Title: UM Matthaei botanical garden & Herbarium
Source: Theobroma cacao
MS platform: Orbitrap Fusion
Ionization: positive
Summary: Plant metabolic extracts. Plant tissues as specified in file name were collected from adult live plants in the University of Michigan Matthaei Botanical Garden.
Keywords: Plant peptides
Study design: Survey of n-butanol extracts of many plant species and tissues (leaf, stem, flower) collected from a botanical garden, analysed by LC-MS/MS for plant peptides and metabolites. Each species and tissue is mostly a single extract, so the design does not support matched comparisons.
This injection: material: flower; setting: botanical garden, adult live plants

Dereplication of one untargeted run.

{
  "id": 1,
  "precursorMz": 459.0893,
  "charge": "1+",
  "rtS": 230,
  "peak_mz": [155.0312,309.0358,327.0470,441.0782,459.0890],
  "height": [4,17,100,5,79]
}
Likely formula C20H20O11 ([M+Na]+, ion C20H20NaO11+).

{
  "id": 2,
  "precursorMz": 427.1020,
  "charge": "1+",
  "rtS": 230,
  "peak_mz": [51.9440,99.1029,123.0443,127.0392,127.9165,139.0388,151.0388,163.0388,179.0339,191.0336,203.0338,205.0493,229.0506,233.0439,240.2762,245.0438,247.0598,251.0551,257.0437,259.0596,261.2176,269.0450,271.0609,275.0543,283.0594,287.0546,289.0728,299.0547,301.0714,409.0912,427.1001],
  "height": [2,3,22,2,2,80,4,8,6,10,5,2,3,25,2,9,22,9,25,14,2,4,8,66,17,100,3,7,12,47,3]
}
Likely formula C22H18O9 ([M+H]+, ion C22H19O9+).

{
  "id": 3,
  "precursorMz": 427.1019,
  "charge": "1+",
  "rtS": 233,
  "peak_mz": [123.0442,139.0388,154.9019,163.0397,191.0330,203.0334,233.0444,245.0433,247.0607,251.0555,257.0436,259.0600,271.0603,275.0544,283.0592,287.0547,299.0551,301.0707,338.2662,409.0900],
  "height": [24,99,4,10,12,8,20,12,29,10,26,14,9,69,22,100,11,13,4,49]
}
Likely formula C22H18O9 ([M+H]+, ion C22H19O9+).

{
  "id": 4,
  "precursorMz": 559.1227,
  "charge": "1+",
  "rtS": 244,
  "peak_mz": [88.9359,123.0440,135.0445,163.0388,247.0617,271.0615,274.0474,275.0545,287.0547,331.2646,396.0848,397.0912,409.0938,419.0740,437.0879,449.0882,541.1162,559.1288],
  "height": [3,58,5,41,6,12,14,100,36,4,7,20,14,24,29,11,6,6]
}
The ion is C30H23O11+.
Structure candidates for C30H22O11 [M+H]+, most likely first: 8% OC1=Cc2c(O)cc3c(c2OC1c1ccc(O)c(O)c1)C1(CO3)c2c(O)cc(O)cc2OC1c1ccc(O)c(O)c1; 4% O=C1Cc2c(O)cc3c(c2OC1c1ccc(O)c(O)c1)C1c2c(O)cc(O)cc2OC(c2ccc(O)cc2)(O3)C1O (in silico); 88% other

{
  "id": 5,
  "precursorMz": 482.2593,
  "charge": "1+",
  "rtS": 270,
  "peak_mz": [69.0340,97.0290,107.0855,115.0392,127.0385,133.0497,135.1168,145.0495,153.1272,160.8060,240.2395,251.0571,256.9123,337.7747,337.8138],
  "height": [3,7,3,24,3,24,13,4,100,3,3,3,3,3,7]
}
Likely formula C21H36O11 ([M+NH4]+, ion C21H40NO11+). Class: Prenol lipids.

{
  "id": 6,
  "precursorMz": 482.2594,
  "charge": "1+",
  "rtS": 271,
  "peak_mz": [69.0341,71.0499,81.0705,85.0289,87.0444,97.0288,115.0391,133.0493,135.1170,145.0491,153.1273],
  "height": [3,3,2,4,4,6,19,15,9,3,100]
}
Likely formula C21H36O11 ([M+NH4]+, ion C21H40NO11+).
Structure candidates for C21H36O11 [M+NH4]+, most likely first: 13% C=CC1(C)CCC(C(C)(C)OC2OC(COC3OCC(O)(CO)C3O)C(O)C(O)C2O)O1; 4% CC1(C)C2CCC(O)(COC3OC(COC4OCC(O)(CO)C4O)C(O)C(O)C3O)C1C2; 4% CC1(C)OC2(C)CCC1CC2OC1OC(COC2OCC(O)(CO)C2O)C(O)C(O)C1O; 4% Linalool oxide D 3-[apiosyl-(1->6)-glucoside], C=CC1(C)CCC(OC2OC(COC3OCC(O)(CO)C3O)C(O)C(O)C2O)C(C)(C)O1; 75% other

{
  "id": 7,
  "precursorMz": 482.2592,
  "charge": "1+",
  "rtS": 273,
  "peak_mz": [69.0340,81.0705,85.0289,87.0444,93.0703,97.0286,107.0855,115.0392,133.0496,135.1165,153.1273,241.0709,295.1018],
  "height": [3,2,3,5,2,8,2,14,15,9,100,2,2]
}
Likely formula C21H36O11 ([M+NH4]+, ion C21H40NO11+).
Structure candidates for C21H36O11 [M+NH4]+, most likely first: 13% C=CC1(C)CCC(C(C)(C)OC2OC(COC3OCC(O)(CO)C3O)C(O)C(O)C2O)O1; 4% CC1(C)C2CCC(O)(COC3OC(COC4OCC(O)(CO)C4O)C(O)C(O)C3O)C1C2; 4% CC1(C)OC2(C)CCC1CC2OC1OC(COC2OCC(O)(CO)C2O)C(O)C(O)C1O; 4% Linalool oxide D 3-[apiosyl-(1->6)-glucoside], C=CC1(C)CCC(OC2OC(COC3OCC(O)(CO)C3O)C(O)C(O)C2O)C(C)(C)O1; 75% other

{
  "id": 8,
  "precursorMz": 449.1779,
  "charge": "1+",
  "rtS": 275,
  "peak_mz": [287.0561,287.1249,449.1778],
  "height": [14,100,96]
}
Likely formula C21H30O9 ([M+Na]+, ion C21H30NaO9+).

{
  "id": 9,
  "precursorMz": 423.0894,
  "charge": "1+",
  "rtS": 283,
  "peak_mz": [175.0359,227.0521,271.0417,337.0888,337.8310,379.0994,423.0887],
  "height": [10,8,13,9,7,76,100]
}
Likely formula C17H20O11 ([M+Na]+, ion C17H20NaO11+). Class: Organooxygen compounds.
Structure candidates for C17H20O11 [M+Na]+, most likely first: 21% COC(=O)c1ccccc1OC1OC(COC(=O)CC(=O)O)C(O)C(O)C1O (in silico); 79% other

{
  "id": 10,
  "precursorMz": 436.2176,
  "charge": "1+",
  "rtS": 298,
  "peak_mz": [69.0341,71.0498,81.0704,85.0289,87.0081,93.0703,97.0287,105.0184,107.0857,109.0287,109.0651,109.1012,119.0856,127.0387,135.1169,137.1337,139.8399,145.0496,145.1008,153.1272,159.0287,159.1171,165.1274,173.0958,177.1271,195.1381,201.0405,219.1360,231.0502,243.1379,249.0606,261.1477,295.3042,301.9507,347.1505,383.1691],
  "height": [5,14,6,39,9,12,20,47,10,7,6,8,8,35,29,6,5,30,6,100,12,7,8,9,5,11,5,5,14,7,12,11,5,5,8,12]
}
Likely formula C19H30O10 ([M+NH4]+, ion C19H34NO10+).

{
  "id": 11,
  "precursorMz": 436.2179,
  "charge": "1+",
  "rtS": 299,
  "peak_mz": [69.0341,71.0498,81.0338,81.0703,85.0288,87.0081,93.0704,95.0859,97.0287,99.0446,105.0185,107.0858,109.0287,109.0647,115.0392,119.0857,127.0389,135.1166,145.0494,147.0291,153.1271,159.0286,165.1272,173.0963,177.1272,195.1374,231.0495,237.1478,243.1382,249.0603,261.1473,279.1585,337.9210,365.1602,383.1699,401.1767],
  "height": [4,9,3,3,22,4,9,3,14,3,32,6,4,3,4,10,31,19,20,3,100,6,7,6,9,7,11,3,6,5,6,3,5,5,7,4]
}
Likely formula C19H30O10 ([M+NH4]+, ion C19H34NO10+).

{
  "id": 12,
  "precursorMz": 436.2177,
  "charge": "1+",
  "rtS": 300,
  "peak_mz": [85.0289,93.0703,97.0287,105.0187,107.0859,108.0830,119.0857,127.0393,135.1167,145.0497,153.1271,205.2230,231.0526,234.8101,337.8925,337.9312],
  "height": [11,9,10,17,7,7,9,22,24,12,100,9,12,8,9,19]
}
Likely formula C19H30O10 ([M+NH4]+, ion C19H34NO10+).
